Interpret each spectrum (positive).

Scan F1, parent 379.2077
other peaks, up to 10%: 69.0338 [C4H5O+],217.1547 [C10H21N2O3+ (C6H10O5 lost)],180.1022 [C10H14NO2+ (C6H17NO6 lost)],97.0285 [C5H5O2+],101.0598 [C5H9O2+],81.0337 [C5H5O+],116.0708 [C5H10NO2+],244.1180 [C11H18NO5+ (C5H13NO3 lost)],249.1598 [C14H21N2O2+ (C2H10O6 lost)],361.1972 [C16H29N2O7+ (H2O lost)],139.0394 [C7H7O3+],182.1179 [C10H16NO2+ (C6H15NO6 lost)],84.0446 [C4H6NO+],144.1021 [C7H14NO2+],127.0392 [C6H7O3+]
main peaks, over 10%: 295.1653 [C15H23N2O4+ (CH8O4 lost)],150.0915 [C9H12NO+],72.0811 [C4H10N+],118.0865 [C5H12NO2+],379.2078 [C16H31N2O8+ precursor],216.1232 [C10H18NO4+ (C6H13NO4 lost)],234.1338 [C10H20NO5+ (C6H11NO3 lost)],343.1866 [C16H27N2O6+ (2 H2O lost)],100.0758 [C5H10NO+],120.0810 [C8H10N+],196.0975 [C10H14NO3+ (C6H17NO5 lost)],296.1686,84.0809 [C5H10N+],198.1130 [C10H16NO3+ (C6H15NO5 lost)],166.0864 [C9H12NO2+],325.1757 [C16H25N2O5+ (3 H2O lost)],70.0655 [C4H8N+],117.0548 [C5H9O3+],129.1025 [C6H13N2O+],99.0441 [C5H7O2+],86.0965 [C5H12N+]
Call: Ion C16H31N2O8+, likely [M+H]+ of C16H30N2O8; structure open. Likely class: Carboxylic acids and derivatives. Estimated probability 0.95. RT = 0.5 min.
Candidates for C16H30N2O8 [M+H]+, with the chance of each: 0.12 CC(C)C(NC(=O)C(NCC(=O)C(O)C(O)C(O)CO)C(C)C)C(=O)O (in silico); 0.04 CC(C)C(NC(=O)C(NCC1(O)OC(CO)C(O)C1O)C(C)C)C(=O)O (in silico); 0.84 none of these

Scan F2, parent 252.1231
other peaks, up to 10%: 236.0917 [C12H14NO4+ (CH4 lost)],84.0809 [C5H10N+ (C8H8O4 lost)],140.0710 [C7H10NO2+ (C6H8O2 lost)],206.1178 [C12H16NO2+ (CH2O2 lost)],96.0444 [C5H6NO+ (C8H12O3 lost)],208.0970 [C11H14NO3+ (C2H4O lost)],154.0865 [C8H12NO2+ (C5H6O2 lost)],86.0965 [C5H12N+ (C8H6O4 lost)],83.0493 [C5H7O+ (C8H11NO3 lost)],235.1076,142.0866 [C7H12NO2+ (C6H6O2 lost)],166.0864 [C9H12NO2+ (C4H6O2 lost)],153.1024,111.0443 [C6H7O2+ (C7H11NO2 lost)],81.0337 [C5H5O+ (C8H13NO3 lost)],141.0787,206.0814 [C11H12NO3+ (C2H6O lost)],162.0913 [C10H12NO+ (C3H6O3 lost)],190.0867 [C11H12NO2+ (C2H6O2 lost)],129.1026,218.0817 [C12H12NO3+ (CH6O lost)]
main peaks, over 10%: 252.1230 [C13H18NO4+ precursor],152.0708 [C8H10NO2+ (C5H8O2 lost)],120.0810 [C8H10N+ (C5H8O4 lost)],101.0598 [C5H9O2+ (C8H9NO2 lost)],55.0547 [C4H7+ (C9H11NO4 lost)],136.0761 [C8H10NO+ (C5H8O3 lost)],87.0441 [C4H7O2+ (C9H11NO2 lost)],137.0600 [C8H9O2+ (C5H9NO2 lost)],70.0654 [C4H8N+ (C9H10O4 lost)],207.1129,237.1598,137.0461,235.1440,118.0865 [C5H12NO2+ (C8H6O2 lost)],234.1125 [C13H16NO3+ (H2O lost)]
Call: Ion formula C13H18NO4+; adduct and structure open. Estimated probability 0.99. RT = 0.6 min

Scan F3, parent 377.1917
other peaks, up to 10%: 234.1336 [C10H20NO5+ (C6H9NO3 lost)],203.1218,323.1607 [C16H23N2O5+ (3 H2O lost)],130.0866 [C6H12NO2+],132.1022 [C6H14NO2+],196.0970 [C10H14NO3+ (C6H15NO5 lost)],128.0710 [C6H10NO2+],360.1847,84.0445 [C4H6NO+],129.1025 [C6H13N2O+],127.0392 [C6H7O3+],184.0975 [C9H14NO3+ (C7H15NO5 lost)],200.1285 [C10H18NO3+ (C6H11NO5 lost)],139.0396 [C7H7O3+]
main peaks, over 10%: 341.1707 [C16H25N2O6+ (2 H2O lost)],293.1496 [C15H21N2O4+ (CH8O4 lost)],216.1231 [C10H18NO4+ (C6H11NO4 lost)],116.0708 [C5H10NO2+],150.0916 [C9H12NO+],86.0965 [C5H12N+],359.1807 [C16H27N2O7+ (H2O lost)],72.0810 [C4H10N+],215.1391 [C10H19N2O3+ (C6H10O5 lost)],342.1744,84.0809 [C5H10N+],198.1130 [C10H16NO3+ (C6H13NO5 lost)],294.1532,70.0654 [C4H8N+],242.1020 [C11H16NO5+ (C5H13NO3 lost)],143.1180 [C7H15N2O+],180.1022 [C10H14NO2+ (C6H15NO6 lost)],189.1234 [C8H17N2O3+ (C8H12O5 lost)],181.0496 [C9H9O4+ (C7H20N2O4 lost)],81.0337 [C5H5O+],377.1907 [C16H29N2O8+ precursor],217.1268
Call: Ion C16H29N2O8+, likely [M+H]+ of C16H28N2O8; structure open. Likely class: Carboxylic acids and derivatives. Estimated probability 0.94. RT = 0.6 min

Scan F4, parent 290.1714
other peaks, up to 10%: 72.0810 [C4H10N+],74.0603 [C3H8NO+],111.0442 [C6H7O2+ (C6H17N3O3 lost)],180.0656 [C9H10NO3+ (C3H14N2O2 lost)],58.0656 [C3H8N+],154.0864 [C8H12NO2+ (C4H12N2O3 lost)],126.0916 [C7H12NO+ (C5H12N2O4 lost)],87.0998,60.0448 [C2H6NO+],174.1322,127.0391 [C6H7O3+ (C6H17N3O2 lost)],100.0758 [C5H10NO+ (C7H14N2O4 lost)],228.1230 [C11H18NO4+ (CH6N2O lost)],272.0919,123.0442 [C7H7O2+ (C5H17N3O3 lost)],102.0551 [C4H8NO2+ (C8H16N2O3 lost)],215.1393 [C10H19N2O3+ (C2H5NO2 lost)],101.0598 [C5H9O2+ (C7H15N3O3 lost)],83.0491 [C5H7O+]
main peaks, over 10%: 143.1181 [C7H15N2O+ (C5H9NO4 lost)],86.0965 [C5H12N+],173.1287 [C8H17N2O2+ (C4H7NO3 lost)],70.0654 [C4H8N+],268.8909,191.1183 [C11H15N2O+ (CH9NO4 lost)],120.0658 [C4H10NO3+ (C8H14N2O2 lost)],226.0709,81.0336 [C5H5O+],201.1238 [C9H17N2O3+ (C3H7NO2 lost)],171.1129 [C8H15N2O2+ (C4H9NO3 lost)],250.8804,84.0808 [C5H10N+],116.0708 [C5H10NO2+ (C7H14N2O3 lost)],144.1022 [C7H14NO2+ (C5H10N2O3 lost)],272.1599 [C12H22N3O4+ (H2O lost)],87.0553 [C3H7N2O+]
Call: Ion C12H24N3O5+, likely [M+H]+ of C12H23N3O5; structure open. Estimated probability 0.97. RT = 0.6 min

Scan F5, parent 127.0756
other peaks, up to 10%: 108.0445,55.0547 [C4H7+ (C3H4O2 lost)],82.0139,67.0546 [C5H7+ (C2H4O2 lost)],110.0088,100.0757,69.0338 [C4H5O+ (C3H6O lost)],110.0238,82.0733,55.0183 [C3H3O+ (C4H8O lost)],68.9824,118.0351,84.0445,86.0318,99.0441 [C5H7O2+ (C2H4 lost)]
main peaks, over 10%: 85.0285 [C4H5O2+ (C3H6 lost)],81.0700 [C6H9+ (CH2O2 lost)],127.0756 [C7H11O2+ precursor],109.0286,82.0653,81.0336 [C5H5O+ (C2H6O lost)],100.0244,111.0442 [C6H7O2+ (CH4 lost)],83.0493 [C5H7O+ (C2H4O lost)],85.0649 [C5H9O+ (C2H2O lost)],79.0544 [C6H7+ (CH4O2 lost)],109.0649 [C7H9O+ (H2O lost)],96.0444,105.0034,71.0494 [C4H7O+ (C3H4O lost)],86.9927,57.0340 [C3H5O+ (C4H6O lost)],110.0602
Call: Ion formula C7H11O2+; adduct and structure open. Estimated probability 1.00. RT = 0.6 min

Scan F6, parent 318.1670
other peaks, up to 10%: 72.0811 [C4H10N+],171.1129 [C8H15N2O2+ (C5H9NO4 lost)],183.1133 [C9H15N2O2+ (C4H9NO4 lost)],174.1128 [C8H16NO3+ (C5H8N2O3 lost)],116.0709 [C5H10NO2+],205.0822 [C7H13N2O5+ (C6H11NO lost)],70.0654 [C4H8N+],102.0551 [C4H8NO2+],69.0703 [C5H9+],265.2527,101.0599 [C5H9O2+],87.0998,156.1022 [C8H14NO2+ (C5H10N2O4 lost)],111.0442 [C6H7O2+],157.1335 [C8H17N2O+ (C5H7NO5 lost)],225.1234 [C11H17N2O3+ (C2H7NO3 lost)],75.0555 [C2H7N2O+],130.0867 [C6H12NO2+ (C7H12N2O4 lost)],247.2421,71.0859 [C5H11+]
main peaks, over 10%: 86.0965 [C5H12N+],143.1182 [C7H15N2O+ (C6H9NO5 lost)],148.0607 [C5H10NO4+ (C8H14N2O2 lost)],201.1239 [C9H17N2O3+ (C4H7NO3 lost)],173.1287 [C8H17N2O2+ (C5H7NO4 lost)],197.1290 [C10H17N2O2+ (C3H7NO4 lost)],84.0809 [C5H10N+],229.1183 [C10H17N2O4+ (C3H7NO2 lost)],200.1399 [C9H18N3O2+ (C4H6O4 lost)],84.0445 [C4H6NO+],130.0502 [C5H8NO3+ (C8H16N2O3 lost)]
Call: Ion C13H24N3O6+, likely [M+H]+ of C13H23N3O6; structure open. Estimated probability 0.96. RT = 0.6 min

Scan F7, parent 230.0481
other peaks, up to 10%: 130.0866 [C6H12NO2+ (C3O2S lost)],140.0710 [C7H10NO2+ (C2H2O2S lost)],185.0466,215.0942,71.0688,156.0479 [C7H10NOS+ (C2H2O3 lost)],147.1131,167.0704 [C9H11O3+ (HNOS lost)],212.0920,100.0757 [C5H10NO+ (C4H2O3S lost)],85.0648 [C5H9O+ (C4H3NO3S lost)],69.0702 [C5H9+ (C4H3NO4S lost)],166.0323 [C8H8NOS+ (CH2O2 + H2O lost)],72.0811,58.9954 [C2H3S+ (C7H9NO4 lost)]
main peaks, over 10%: 70.0654 [C4H8N+ (C5H4O4S lost)],184.0430 [C8H10NO2S+ (CH2O2 lost)],230.0482 [C9H12NO4S+ precursor],86.0965,126.0552 [C6H8NO2+ (C3H4O2S lost)],116.0708 [C5H10NO2+ (C4H2O2S lost)],84.0809 [C5H10N+ (C4H2O4S lost)],185.0925,129.1025,186.1128,115.0214 [C5H7OS+ (C4H5NO3 lost)]
Call: Ion C9H12NO4S+, likely [M+H]+ of C9H11NO4S; structure open. Likely class: Carboxylic acids and derivatives. Estimated probability 0.76. RT = 0.6 min.
Candidates for C9H11NO4S [M+H]+, with the chance of each: 0.07 CC1=C(C)C(=O)N(C(CS)C(=O)O)C1=O (in silico); 0.05 CC1=C(O)C(=O)C2(C)SCC(C(=O)O)N12; 0.88 none of these

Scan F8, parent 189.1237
other peaks, up to 10%: 144.1213,87.0998,69.0702 [C5H9+ (C3H8N2O3 lost)]
main peaks, over 10%: 86.0965 [C5H12N+ (C3H5NO3 lost)],143.1181 [C7H15N2O+ (CH2O2 lost)],132.1022 [C6H14NO2+ (C2H3NO lost)],75.0555 [C2H7N2O+ (C6H10O2 lost)]
Call: Ion C8H17N2O3+, likely [M+H]+ of C8H16N2O3; structure open. Likely class: Carboxylic acids and derivatives. Estimated probability 0.96. RT = 0.6 min.
Candidates for C8H16N2O3 [M+H]+, with the chance of each: 0.15 Gly-Ile, CCC(C)C(NC(=O)CN)C(=O)O; 0.12 Gly-Leu, CC(C)CC(NC(=O)CN)C(=O)O; 0.73 none of these

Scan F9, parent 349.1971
other peaks, up to 10%: 86.0965 [C5H12N+],249.1597 [C14H21N2O2+ (CH8O5 lost)],313.1760 [C15H25N2O5+ (2 H2O lost)],331.1863 [C15H27N2O6+ (H2O lost)],196.0972,84.0809 [C5H10N+],204.1233 [C9H18NO4+ (C6H11NO3 lost)],267.1339 [C13H19N2O4+ (C2H10O3 lost)],173.1287 [C8H17N2O2+ (C7H12O5 lost)],217.1547 [C10H21N2O3+ (C5H8O4 lost)],267.1702 [C14H23N2O3+ (CH6O4 lost)],151.0948,70.0654 [C4H8N+],201.1238 [C9H17N2O3+ (C6H12O4 lost)],187.1161,349.1971 [C15H29N2O7+ precursor]
main peaks, over 10%: 295.1653 [C15H23N2O4+ (3 H2O lost)],150.0915 [C9H12NO+ (C6H17NO6 lost)],186.1128 [C9H16NO3+ (C6H13NO4 lost)],72.0810 [C4H10N+],296.1688,152.1071 [C9H14NO+ (C6H15NO6 lost)],168.1020 [C9H14NO2+ (C6H15NO5 lost)]
Call: Ion C15H29N2O7+, likely [M+H]+ of C15H28N2O7; structure open. Likely class: Carboxylic acids and derivatives. Estimated probability 0.93. RT = 0.5 min

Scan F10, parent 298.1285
other peaks, up to 10%: 130.0654 [C9H8N+ (C5H12O6 lost)],244.0968 [C14H14NO3+ (3 H2O lost)],298.1281 [C14H20NO6+ precursor],87.0315,178.0864 [C10H12NO2+ (C4H8O4 lost)],87.0441 [C4H7O2+],108.0445,85.0285 [C4H5O2+],162.0913 [C10H12NO+ (C4H8O5 lost)],131.0499 [C9H7O+ (C5H13NO5 lost)]
main peaks, over 10%: 280.1178 [C14H18NO5+ (H2O lost)],234.1124 [C13H16NO3+ (CH2O2 + H2O lost)],262.1073 [C14H16NO4+ (2 H2O lost)],120.0809 [C8H10N+ (C6H10O6 lost)],132.0810 [C9H10N+ (C5H10O6 lost)],131.0579,281.1214,216.1019 [C13H14NO2+ (CH6O4 lost)],252.1229 [C13H18NO4+ (CH2O2 lost)],235.1158,263.1108,198.0917 [C13H12NO+ (CH8O5 lost)],91.0542 [C7H7+],166.0863 [C9H12NO2+ (C5H8O4 lost)],144.0810 [C10H10N+ (C4H10O6 lost)],156.0808 [C11H10N+ (C3H10O6 lost)]
Call: Level 3: related to the [M+H]+ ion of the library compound, O=CC(NC(Cc1ccccc1)C(=O)O)C(O)C(O)C(O)CO, with -CH2O (-30.0106 Da). (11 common, 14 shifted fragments) Likely C14H19NO6, observed as [M+H]+. Treat the relationship as a lead only. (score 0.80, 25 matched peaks). RT = 0.6 min

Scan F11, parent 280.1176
other peaks, up to 10%: 87.0441 [C4H7O2+ (C10H11NO3 lost)],122.0715,130.0655 [C9H8N+ (C5H10O5 lost)],216.1019 [C13H14NO2+ (CH2O2 + H2O lost)],144.0810 [C10H10N+ (C4H8O5 lost)],83.0492 [C5H7O+ (C9H11NO4 lost)],198.0917 [C13H12NO+ (CH6O4 lost)],99.0440 [C5H7O2+ (C9H11NO3 lost)],264.1230,215.1390,129.1025,235.1171
main peaks, over 10%: 136.0760 [C8H10NO+ (C6H8O4 lost)],72.0810 [C4H10N+],234.1124 [C13H16NO3+ (CH2O2 lost)],101.0598 [C5H9O2+ (C9H9NO3 lost)],262.1074 [C14H16NO4+ (H2O lost)],280.1175 [C14H18NO5+ precursor],120.0810 [C8H10N+ (C6H8O5 lost)],118.0864 [C5H12NO2+ (C9H6O3 lost)],123.0793,116.0707 [C5H10NO2+ (C9H8O3 lost)],55.0547 [C4H7+],181.0974,163.0865,123.0442 [C7H7O2+ (C7H11NO3 lost)],132.0810 [C9H10N+ (C5H8O5 lost)],182.0815 [C9H12NO3+ (C5H6O2 lost)],70.0654 [C4H8N+],91.0543 [C7H7+ (C7H11NO5 lost)],165.0547 [C9H9O3+ (C5H9NO2 lost)],86.0965 [C5H12N+ (C9H6O5 lost)],156.0809 [C11H10N+ (C3H8O5 lost)],84.0808 [C5H10N+ (C9H8O5 lost)],135.0919,131.0579
Call: Ion formula C14H18NO5+; adduct and structure open. Likely class: Carboxylic acids and derivatives. Estimated probability 0.99. RT = 0.6 min

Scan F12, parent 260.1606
other peaks, up to 10%: 198.1324,101.0710 [C4H9N2O+ (C7H13NO3 lost)],148.0606 [C5H10NO4+ (C6H12N2 lost)],244.1372,96.0444 [C5H6NO+ (C6H16N2O3 lost)],69.0702 [C5H9+ (C6H13N3O4 lost)],87.0998,225.1233 [C11H17N2O3+ (H2O + NH3 lost)]
main peaks, over 10%: 242.1499 [C11H20N3O3+ (H2O lost)],86.0965 [C5H12N+ (C6H10N2O4 lost)],197.1289 [C10H17N2O2+ (CH5NO2 lost)],83.0605 [C4H7N2+ (C7H15NO4 lost)],84.0445 [C4H6NO+ (C7H16N2O3 lost)],243.1340 [C11H19N2O4+ (NH3 lost)],132.1022 [C6H14NO2+ (C5H8N2O2 lost)],129.0661 [C5H9N2O2+ (C6H13NO2 lost)],196.1449 [C10H18N3O+ (CH2O2 + H2O lost)],243.1532,157.1336 [C8H17N2O+ (C3H5NO3 lost)],143.1181 [C7H15N2O+ (C4H7NO3 lost)]
Call: Ion C11H22N3O4+, likely [M+H]+ of C11H21N3O4; structure open. Likely class: Carboxylic acids and derivatives. Estimated probability 1.00. RT = 0.5 min.
Candidates for C11H21N3O4 [M+H]+, with the chance of each: 0.10 Gln-Ile, CCC(C)C(NC(=O)C(N)CCC(N)=O)C(=O)O; 0.06 Gln-Leu, CC(C)CC(NC(=O)C(N)CCC(N)=O)C(=O)O; 0.84 none of these

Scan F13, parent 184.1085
other peaks, up to 10%: 98.0714 [C4H8N3+ (C4H6O2 lost)],167.1009,85.0649 [C5H9O+ (C3H5N3O lost)],140.0710 [C7H10NO2+ (CH4N2 lost)],138.0553 [C7H8NO2+ (CH6N2 lost)],167.0704,109.0650 [C7H9O+ (CH5N3O lost)],113.9638,141.0549,166.0500,70.0654 [C4H8N+ (C4H6N2O2 lost)],87.0442 [C4H7O2+ (C4H7N3 lost)]
main peaks, over 10%: 184.1084 [C8H14N3O2+ precursor],166.0976 [C8H12N3O+ (H2O lost)],86.0965 [C5H12N+ (C3H2N2O2 lost)]
Call: Ion C8H14N3O2+, likely [M+H]+ of C8H13N3O2; structure open. Estimated probability 0.77. RT = 0.5 min.
Candidates for C8H13N3O2 [M+H]+, with the chance of each: 0.19 4-[(1-methylimidazol-2-yl)amino]butanoic acid, Cn1ccnc1NCCCC(=O)O; 0.81 none of these

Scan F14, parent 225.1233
other peaks, up to 10%: 84.0445 [C4H6NO+ (C7H11NO2 lost)],208.1081,189.1025 [C11H13N2O+ (2 H2O lost)],127.0392 [C6H7O3+ (C5H10N2 lost)],108.0444 [C6H6NO+ (C5H11NO2 lost)],83.0492 [C5H7O+ (C6H10N2O2 lost)],166.0864 [C9H12NO2+ (C2H5NO lost)],107.0604 [C6H7N2+ (C5H10O3 lost)],148.0997,169.0972 [C8H13N2O2+ (C3H4O lost)],190.0977,163.1230 [C10H15N2+ (CH2O3 lost)],166.0500 [C8H8NO3+ (C3H9N lost)],208.0607
main peaks, over 10%: 207.1131 [C11H15N2O2+ (H2O lost)],126.0552 [C6H8NO2+ (C5H9NO lost)],225.1232 [C11H17N2O3+ precursor],101.0598 [C5H9O2+ (C6H8N2O lost)],208.0970 [C11H14NO3+ (NH3 lost)],55.0547 [C4H7+ (C7H10N2O3 lost)],116.0708 [C5H10NO2+ (C6H7NO lost)],125.0712 [C6H9N2O+ (C5H8O2 lost)],70.0654 [C4H8N+ (C7H9NO3 lost)],82.0653 [C5H8N+ (C6H9NO3 lost)],208.1165,180.0657 [C9H10NO3+ (C2H7N lost)]
Call: Ion C11H17N2O3+, likely [M+H]+ of C11H16N2O3; structure open. Estimated probability 0.85. RT = 0.6 min

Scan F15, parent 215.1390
other peaks, up to 10%: 117.0741
main peaks, over 10%: 116.0708 [C5H10NO2+ (*N1CCCC1C(=O)O)],72.0810 [C4H10N+ valine immonium],70.0654 [C4H8N+ pyrrolinium (proline/pyrrolidine immonium)],215.1390 [C10H19N2O3+ precursor]
Call: Level 2: Valylproline | C10H18N2O3 | [M+H]+ | CC(C)C(N)C(=O)N1CCCC1C(=O)O. Compound class: Organic acids and derivatives / Carboxylic acids and derivatives. RT = 0.5 min

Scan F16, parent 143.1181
other peaks, up to 10%: 98.0965 [C6H12N+ (CH3NO lost)],120.0238,84.0445 [C4H6NO+ (C3H9N lost)],85.0285,71.0494 [C4H7O+ (C3H8N2 lost)],72.0810 [C4H10N+ (C3H5NO lost)],69.0338 [C4H5O+ (C3H10N2 lost)],124.0760,85.0649 [C5H9O+ (C2H6N2 lost)],127.0392,143.1181 [C7H15N2O+ precursor],70.0654 [C4H8N+ (C3H7NO lost)],83.0493 [C5H7O+ (C2H8N2 lost)],55.0183 [C3H3O+ (C4H12N2 lost)],84.0808 [C5H10N+ (C2H5NO lost)],87.0998,55.0547 [C4H7+ (C3H8N2O lost)],101.0791,125.0235,88.0394,107.0492,121.9664
main peaks, over 10%: 86.0965 [C5H12N+ (C2H3NO lost)],126.0916 [C7H12NO+ (NH3 lost)],97.0649 [C6H9O+ (CH6N2 lost)],98.0601 [C5H8NO+ (C2H7N lost)],100.0757 [C5H10NO+ (C2H5N lost)],69.0702 [C5H9+ (C2H6N2O lost)],79.0544 [C6H7+ (CH8N2O lost)],125.0600,84.9598,99.0441,75.0555 [C2H7N2O+ (C5H8 lost)],81.0700 [C6H9+ (CH6N2O lost)],114.1153,100.1121 [C6H14N+ (HNCO lost)]
Call: Ion formula C7H15N2O+; adduct and structure open. Estimated probability 0.92. RT = 0.6 min

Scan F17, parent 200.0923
other peaks, up to 10%: 155.0897,141.0549 [C7H9O3+ (C2H5NO lost)],166.0863,111.0441 [C6H7O2+ (C3H7NO2 lost)],109.0649 [C7H9O+ (C2H5NO3 lost)],84.0445 [C4H6NO+ (C5H8O3 lost)],184.0971,128.9510,165.0548 [C9H9O3+ (H2O + NH3 lost)],99.0441 [C5H7O2+ (C4H7NO2 lost)],156.1019 [C8H14NO2+ (CO2 lost)],95.0492 [C6H7O+ (C3H7NO3 lost)],131.9746,156.1382,113.0599 [C6H9O2+ (C3H5NO2 lost)],86.0965 [C5H12N+ (C4H2O4 lost)],130.0502 [C5H8NO3+ (C4H6O lost)],136.0762 [C8H10NO+ (CH2O2 + H2O lost)],112.0758 [C6H10NO+ (C3H4O3 lost)],165.0911,70.0654 [C4H8N+ (C5H6O4 lost)],71.0495 [C4H7O+ (C5H7NO3 lost)],81.0700 [C6H9+ (C3H5NO4 lost)],84.0809 [C5H10N+ (C4H4O4 lost)]
main peaks, over 10%: 154.0864 [C8H12NO2+ (CH2O2 lost)],155.0704 [C8H11O3+ (CH3NO lost)],137.0601 [C8H9O2+ (CH5NO2 lost)],200.0922 [C9H14NO4+ precursor],127.0392 [C6H7O3+ (C3H7NO lost)],182.0817 [C9H12NO3+ (H2O lost)],126.0916 [C7H12NO+ (C2H2O3 lost)],183.0656 [C9H11O4+ (NH3 lost)],138.0918 [C8H12NO+ (CH2O3 lost)],168.0405
Call: Ion formula C9H14NO4+; adduct and structure open. Estimated probability 0.99. RT = 0.7 min

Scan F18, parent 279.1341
other peaks, up to 10%: 101.0598,137.0793,119.0494 [C8H7O+ (C6H12N2O3 lost)],91.0543 [C7H7+ benzyl/tropylium],215.1392,86.0965 [C5H12N+ (C9H7NO4 lost)]
main peaks, over 10%: 136.0761 [C8H10NO+ tyrosine immonium],116.0708 [C5H10NO2+ (*N1CCCC1C(=O)O)],279.1336 [C14H19N2O4+ precursor],70.0654 [C4H8N+ pyrrolinium (proline/pyrrolidine immonium)],262.1073 [C14H16NO4+ (NH3 lost)],120.0810 [C8H10N+ phenylalanine immonium],234.1125 [C13H16NO3+ (CH3NO lost)],72.0810 [C4H10N+]
Call: [M+H]+ of tyrosyl-proline (C14H18N2O4); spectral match. NC(Cc1ccc(O)cc1)C(=O)N1CCCC1C(=O)O. (Organic acids and derivatives > Carboxylic acids and derivatives). RT = 0.6 min

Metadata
Species: Homo sapiens
MS platform: Q Exactive
Study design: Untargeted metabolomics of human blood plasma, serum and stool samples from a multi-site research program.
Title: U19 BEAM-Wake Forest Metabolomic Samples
Keywords: Serum, Plasma, Fecal
